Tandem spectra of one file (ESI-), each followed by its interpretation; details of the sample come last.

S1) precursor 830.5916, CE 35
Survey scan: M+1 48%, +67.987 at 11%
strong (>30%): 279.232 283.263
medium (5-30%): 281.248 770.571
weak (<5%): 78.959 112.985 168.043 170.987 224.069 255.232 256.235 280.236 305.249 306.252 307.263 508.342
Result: C45H85NO10P-; most likely C44H84NO8P as [M+HCOO]-. No structure assigned. Retention time: 12.9 min.
Peak assignments: m/z 78.959 O3P- | m/z 168.043 C4H11NO4P- | m/z 279.232 C18H31O2- | m/z 281.248 C18H33O2- | m/z 283.263 C18H35O2-

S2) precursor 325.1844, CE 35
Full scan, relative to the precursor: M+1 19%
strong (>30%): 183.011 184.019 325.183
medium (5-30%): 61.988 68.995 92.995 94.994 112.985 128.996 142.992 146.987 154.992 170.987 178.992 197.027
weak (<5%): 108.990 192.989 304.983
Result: C18H29O3S-; most likely C18H30O3S as [M-H]-. No structure assigned. Retention time: 12.9 min.
Peak assignments: m/z 183.011 C8H7O3S- (loss of C10H22) | m/z 184.019 C8H8O3S-• | m/z 197.027 C9H9O3S- (loss of C9H20) | m/z 325.183 C18H29O3S- (precursor)
Structure candidates for C18H30O3S [M-H]-, most likely first: 4-dodecan-3-ylbenzenesulfonic acid, CCCCCCCCCC(CC)c1ccc(S(=O)(=O)O)cc1 0.33 | 4-dodecan-2-ylbenzenesulfonic acid, CCCCCCCCCCC(C)c1ccc(S(=O)(=O)O)cc1 0.06 | Dodecylbenzenesulfonic acid, CCCCCCCCCCCCc1ccc(S(=O)(=O)O)cc1 0.03 | other 0.58

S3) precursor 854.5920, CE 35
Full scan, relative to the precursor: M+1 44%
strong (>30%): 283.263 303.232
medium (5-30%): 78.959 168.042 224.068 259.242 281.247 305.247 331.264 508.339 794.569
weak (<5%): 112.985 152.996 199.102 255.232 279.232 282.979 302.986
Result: PC 18:0_20:4, C46H84NO8P, [M+HCOO]-; phosphatidylcholine by its class-specific fragments. Retention time: 12.9 min.
Peak assignments: m/z 78.959 O3P- | m/z 168.042 C4H11NO4P- | m/z 224.068 C7H15NO5P- | m/z 255.232 C16H31O2- | m/z 259.242 C19H31- | m/z 281.247 C18H33O2- | m/z 283.263 C18H35O2- | m/z 303.232 C20H31O2- | m/z 305.247 C20H33O2- | m/z 508.339 C25H51NO7P-

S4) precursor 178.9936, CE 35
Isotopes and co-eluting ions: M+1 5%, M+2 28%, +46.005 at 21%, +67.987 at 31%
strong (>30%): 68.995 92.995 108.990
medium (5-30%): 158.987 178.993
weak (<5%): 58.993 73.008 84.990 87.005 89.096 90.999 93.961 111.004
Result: The ion is C4HF6O-. Retention time: 12.9 min.
Peak assignments: m/z 68.995 CF3- (loss of C3HF3O) | m/z 92.995 C3F3- (loss of CHF3O) | m/z 108.990 C3F3O- (loss of CHF3) | m/z 158.987 C4F5O- (loss of HF) | m/z 178.993 C4HF6O- (precursor)

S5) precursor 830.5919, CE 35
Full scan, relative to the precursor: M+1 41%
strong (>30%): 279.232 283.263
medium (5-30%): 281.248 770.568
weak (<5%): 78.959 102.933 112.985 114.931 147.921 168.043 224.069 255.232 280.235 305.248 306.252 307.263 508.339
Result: phosphatidylcholine; PC 36:2; C44H84NO8P; [M+HCOO]-. Sum composition; the individual chains are not resolved. Retention time: 13.0 min.
Peak assignments: m/z 78.959 O3P- | m/z 168.043 C4H11NO4P- | m/z 279.232 C18H31O2- | m/z 281.248 C18H33O2- | m/z 283.263 C18H35O2- | m/z 770.568 C43H81NO8P- (loss of C2H4O2)

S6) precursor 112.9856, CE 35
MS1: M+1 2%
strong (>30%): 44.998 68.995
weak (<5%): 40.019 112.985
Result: The ion is C2F3O2-. Possibly formed in the source. Retention time: 13.0 min.
Peak assignments: m/z 68.995 CF3- (loss of CO2) | m/z 112.985 C2F3O2- (precursor)

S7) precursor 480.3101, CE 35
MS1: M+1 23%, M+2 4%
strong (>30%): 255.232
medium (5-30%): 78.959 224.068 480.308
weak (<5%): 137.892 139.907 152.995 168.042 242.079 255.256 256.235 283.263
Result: The ion is C23H47NO7P-. Retention time: 13.1 min.
Peak assignments: m/z 78.959 O3P- | m/z 224.068 C7H15NO5P- | m/z 255.232 C16H31O2- | m/z 480.308 C23H47NO7P- (precursor)

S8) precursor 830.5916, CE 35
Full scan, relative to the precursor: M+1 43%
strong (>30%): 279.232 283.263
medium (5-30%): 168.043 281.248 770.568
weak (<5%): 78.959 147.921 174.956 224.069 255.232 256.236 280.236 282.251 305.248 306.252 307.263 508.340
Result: Lipid: PC 36:2 (C44H84NO8P, [M+HCOO]-). Sum composition; the individual chains are not resolved. Retention time: 13.1 min.
Peak assignments: m/z 168.043 C4H11NO4P- | m/z 279.232 C18H31O2- | m/z 281.248 C18H33O2- | m/z 283.263 C18H35O2- | m/z 770.568 C43H81NO8P- (loss of C2H4O2)

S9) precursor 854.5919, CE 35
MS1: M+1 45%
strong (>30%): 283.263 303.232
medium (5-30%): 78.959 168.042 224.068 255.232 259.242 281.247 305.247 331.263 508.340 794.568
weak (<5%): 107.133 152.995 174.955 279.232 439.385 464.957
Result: [M+HCOO]- of PC 18:0_20:4, C46H84NO8P (rule-based lipid annotation). Retention time: 13.1 min.
Peak assignments: m/z 78.959 O3P- | m/z 168.042 C4H11NO4P- | m/z 224.068 C7H15NO5P- | m/z 255.232 C16H31O2- | m/z 259.242 C19H31- | m/z 279.232 C18H31O2- | m/z 281.247 C18H33O2- | m/z 283.263 C18H35O2- | m/z 303.232 C20H31O2- | m/z 305.247 C20H33O2- | m/z 331.263 C22H35O2- | m/z 794.568 C45H81NO8P- (loss of C2H4O2)

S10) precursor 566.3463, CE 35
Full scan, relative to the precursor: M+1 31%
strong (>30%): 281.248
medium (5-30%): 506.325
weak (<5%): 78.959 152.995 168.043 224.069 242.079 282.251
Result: LPC 18:1, C26H52NO7P, [M+HCOO]-; lysophosphatidylcholine by its class-specific fragments. Double-bond position and branching are not determined. Retention time: 13.2 min.
Peak assignments: m/z 281.248 C18H33O2-

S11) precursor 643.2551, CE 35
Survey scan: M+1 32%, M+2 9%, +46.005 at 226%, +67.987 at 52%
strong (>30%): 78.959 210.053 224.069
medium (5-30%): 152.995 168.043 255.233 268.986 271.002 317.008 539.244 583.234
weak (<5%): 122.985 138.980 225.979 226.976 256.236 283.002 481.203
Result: The ion is best explained as C29H37FN8O6P-. Retention time: 13.2 min.
Peak assignments: m/z 78.959 O3P-

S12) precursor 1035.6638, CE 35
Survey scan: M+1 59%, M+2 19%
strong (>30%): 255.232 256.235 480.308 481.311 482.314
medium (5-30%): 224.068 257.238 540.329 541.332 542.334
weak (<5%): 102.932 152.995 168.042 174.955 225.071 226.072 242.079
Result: Not annotated. Retention time: 13.2 min.

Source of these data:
Sample origin: Homo sapiens
Mass spectrometer: Thermo Orbitrap Fusion Lumos Tribrid
Study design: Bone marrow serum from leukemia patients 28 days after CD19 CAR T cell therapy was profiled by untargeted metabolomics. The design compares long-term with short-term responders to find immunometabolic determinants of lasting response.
This injection: treatment: CD19 CAR T cell therapy; time: day 28 after CAR T infusion; clinical group: leukemia, short-term responder to CD19 CAR T therapy; material: bone marrow serum; method: reversed-phase negative
Title: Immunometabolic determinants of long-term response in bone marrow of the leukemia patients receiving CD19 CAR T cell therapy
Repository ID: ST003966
